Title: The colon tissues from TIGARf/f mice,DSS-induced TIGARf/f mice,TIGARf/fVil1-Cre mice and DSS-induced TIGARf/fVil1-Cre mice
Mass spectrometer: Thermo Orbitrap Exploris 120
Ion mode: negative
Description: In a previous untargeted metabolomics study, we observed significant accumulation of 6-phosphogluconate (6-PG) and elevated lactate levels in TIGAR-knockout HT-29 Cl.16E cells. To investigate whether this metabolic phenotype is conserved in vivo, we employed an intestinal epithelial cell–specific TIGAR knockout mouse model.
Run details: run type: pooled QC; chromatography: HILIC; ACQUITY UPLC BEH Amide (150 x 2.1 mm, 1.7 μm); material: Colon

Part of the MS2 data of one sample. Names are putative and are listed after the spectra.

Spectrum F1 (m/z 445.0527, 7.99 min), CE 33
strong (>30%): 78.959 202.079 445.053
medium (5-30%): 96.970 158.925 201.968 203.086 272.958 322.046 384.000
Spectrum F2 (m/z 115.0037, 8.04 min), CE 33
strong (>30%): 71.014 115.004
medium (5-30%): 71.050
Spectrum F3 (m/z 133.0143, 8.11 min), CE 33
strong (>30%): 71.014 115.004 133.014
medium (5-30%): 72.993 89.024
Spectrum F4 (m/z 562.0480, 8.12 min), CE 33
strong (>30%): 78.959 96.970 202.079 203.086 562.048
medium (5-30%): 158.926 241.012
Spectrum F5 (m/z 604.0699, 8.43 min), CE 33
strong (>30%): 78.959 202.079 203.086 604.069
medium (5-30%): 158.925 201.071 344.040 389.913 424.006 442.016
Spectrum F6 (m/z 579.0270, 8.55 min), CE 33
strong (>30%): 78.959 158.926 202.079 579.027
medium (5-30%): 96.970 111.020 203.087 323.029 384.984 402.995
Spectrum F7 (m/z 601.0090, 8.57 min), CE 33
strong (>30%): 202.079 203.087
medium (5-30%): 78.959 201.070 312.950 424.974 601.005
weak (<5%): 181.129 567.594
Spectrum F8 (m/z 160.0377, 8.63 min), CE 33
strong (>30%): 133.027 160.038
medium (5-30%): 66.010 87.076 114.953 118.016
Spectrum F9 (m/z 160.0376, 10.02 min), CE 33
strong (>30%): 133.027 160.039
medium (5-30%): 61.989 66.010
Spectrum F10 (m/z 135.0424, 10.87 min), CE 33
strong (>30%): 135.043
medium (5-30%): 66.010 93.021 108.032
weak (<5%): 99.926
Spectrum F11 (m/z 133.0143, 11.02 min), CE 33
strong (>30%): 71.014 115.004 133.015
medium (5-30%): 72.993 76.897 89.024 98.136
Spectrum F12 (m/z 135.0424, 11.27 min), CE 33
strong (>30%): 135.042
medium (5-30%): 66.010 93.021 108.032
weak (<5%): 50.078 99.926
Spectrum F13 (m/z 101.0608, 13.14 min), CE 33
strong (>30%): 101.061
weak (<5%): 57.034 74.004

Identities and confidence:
F1 (445.0527): C11H20N4O11P2, [M-H]-: Cdp-ethanolamine or an isomer (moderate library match). NCCOP(=O)(O)OP(=O)(O)OCC1OC(n2ccc(N)nc2=O)C(O)C1O.
Annotated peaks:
- 78.959: O3P-
- 96.970: H2O4P-
- 201.968: C2H6NO6P2-
- 272.958: C5H7O9P2- (loss of C6H12N4O2)
- 384.000: C9H12N3O10P2- (loss of C2H7NO)
- 445.053: C11H19N4O11P2- (precursor)
F2 (115.0037): Composition C4H3O4-; not identified further.
Annotated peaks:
- 71.014: C3H3O2- (loss of CO2)
- 115.004: C4H3O4- (precursor)
F3 (133.0143): Malic acid, C4H6O5, [M-H]-, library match (level 2). SMILES O=C(O)CC(O)C(=O)O.
Annotated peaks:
- 71.014: C3H3O2- (loss of CH2O3)
- 72.993: C2HO3- (loss of C2H4O2)
- 89.024: C3H5O3- (loss of CO2)
- 115.004: C4H3O4- (loss of H2O)
- 133.014: C4H5O5- (precursor)
F4 (562.0480): Formula only (level 4): C15H23N3O16P2, [M-H]-.
Annotated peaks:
- 78.959: O3P-
- 96.970: H2O4P-
- 241.012: C6H10O8P-
- 562.048: C15H22N3O16P2- (precursor)
F5 (604.0699): Ion C16H24N5O16P2-, likely [M-H]- of C16H25N5O16P2; structure open.
Possible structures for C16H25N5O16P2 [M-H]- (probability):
- Guanosine diphosphate mannose, Nc1nc2c(ncn2C2OC(COP(=O)(O)OP(=O)(O)OC3OC(CO)C(O)C(O)C3O)C(O)C2O)c(=O)[nH]1 30%
- Nc1nc2c(ncn2C2OC(COP(=O)(OC(CO)C(O)C(O)C(O)C=O)OP(=O)(O)O)C(O)C2O)c(=O)[nH]1 6%
- N=c1nc(O)c2ncn(C3OC(COP(=O)(O)OP(=O)(O)OC4(CO)OCC(O)C(O)C4O)C(O)C3O)c2[nH]1 5%
- Nc1nc2c(ncn2C2OC(COP(=O)(O)OP(=O)(O)OCC3OC(O)C(O)C(O)C3O)C(O)C2O)c(=O)[nH]1 4%
- Nc1nc2c(ncn2C2OC(COP(=O)(O)OP(=O)(O)OCC3(O)OC(CO)C(O)C3O)C(O)C2O)c(=O)[nH]1 3%
- not listed 52%
Annotated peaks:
- 78.959: O3P-
- 344.040: C10H11N5O7P-
- 424.006: C10H12N5O10P2- (loss of C6H12O6)
- 442.016: C9H18NO15P2- (loss of C7H6N4O)
- 604.069: C16H24N5O16P2- (precursor)
F6 (579.0270): Ion C15H21N2O18P2-, likely [M-H]- of C15H22N2O18P2; structure open.
Possible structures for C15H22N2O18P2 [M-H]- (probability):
- Uridine 5'-diphosphoglucuronic acid, O=C(O)C1OC(OP(=O)(O)OP(=O)(O)OCC2OC(n3ccc(=O)[nH]c3=O)C(O)C2O)C(O)C(O)C1O 30%
- O=CC(O)C(O)C(O)C(OP(=O)(OCC1OC(n2ccc(=O)[nH]c2=O)C(O)C1O)OP(=O)(O)O)C(=O)O 7%
- O=CC(O)C(O)C(O)C(O)C(=O)OP(=O)(OCC1OC(n2ccc(=O)[nH]c2=O)C(O)C1O)OP(=O)(O)O 7%
- O=CC(OP(=O)(OCC1OC(n2ccc(=O)[nH]c2=O)C(O)C1O)OP(=O)(O)O)C(O)C(O)C(O)C(=O)O 6%
- O=C(OP(=O)(OCC1OC(n2ccc(=O)[nH]c2=O)C(O)C1O)OP(=O)(O)O)C1OC(O)C(O)C(O)C1O 5%
- not listed 45%
Annotated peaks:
- 78.959: O3P-
- 96.970: H2O4P-
- 111.020: C4H3N2O2-
- 323.029: C9H12N2O9P-
- 384.984: C9H11N2O11P2- (loss of C6H10O7)
- 402.995: C9H13N2O12P2- (loss of C6H8O6)
- 579.027: C15H21N2O18P2- (precursor)
F7 (601.0090): Ion C15H20N2NaO18P2-, likely [M+Na-2H]- of C15H22N2O18P2; structure open. Another ion of the same compound would help confirm this.
Annotated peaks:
- 78.959: O3P-
- 601.005: C15H20N2NaO18P2- (precursor)
F8 (160.0377): Ion C5H2N7-, likely [M-H]- of C5H3N7; structure open.
Possible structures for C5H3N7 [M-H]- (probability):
- N#CNc1nc(N)nc(C#N)n1 (in silico) 13%
- [4-(cyanoamino)-1,3,5-triazin-2-yl]cyanamide, N#CNc1ncnc(NC#N)n1 6%
- N#Cc1nnc2ncnn2c1N 4%
- N#Cc1nc(-n2cnnc2)n[nH]1 (in silico) 3%
- not listed 74%
F9 (160.0376): Composition C5H2N7-; not identified further.
F10 (135.0424): Ion C4H3N6-, likely [M-H]- of C4H4N6; structure open.
F11 (133.0143): Composition C4H5O5-; not identified further. Class: Hydroxy acids and derivatives.
Annotated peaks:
- 71.014: C3H3O2- (loss of CH2O3)
- 72.993: C2HO3- (loss of C2H4O2)
- 89.024: C3H5O3- (loss of CO2)
- 115.004: C4H3O4- (loss of H2O)
- 133.015: C4H5O5- (precursor)
F12 (135.0424): Ion C4H3N6-, likely [M-H]- of C4H4N6; structure open.
F13 (101.0608): Ion C5H9O2-, likely [M-H]- of C5H10O2; structure open.
Possible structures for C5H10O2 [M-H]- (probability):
- Pivalic acid, CC(C)(C)C(=O)O 28%
- isovalerate, CC(C)CC(=O)O 13%
- 2-methylbutanoate, CCC(C)C(=O)O 12%
- not listed 47%
Annotated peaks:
- 57.034: C3H5O- (loss of C2H4O)
- 101.061: C5H9O2- (precursor)
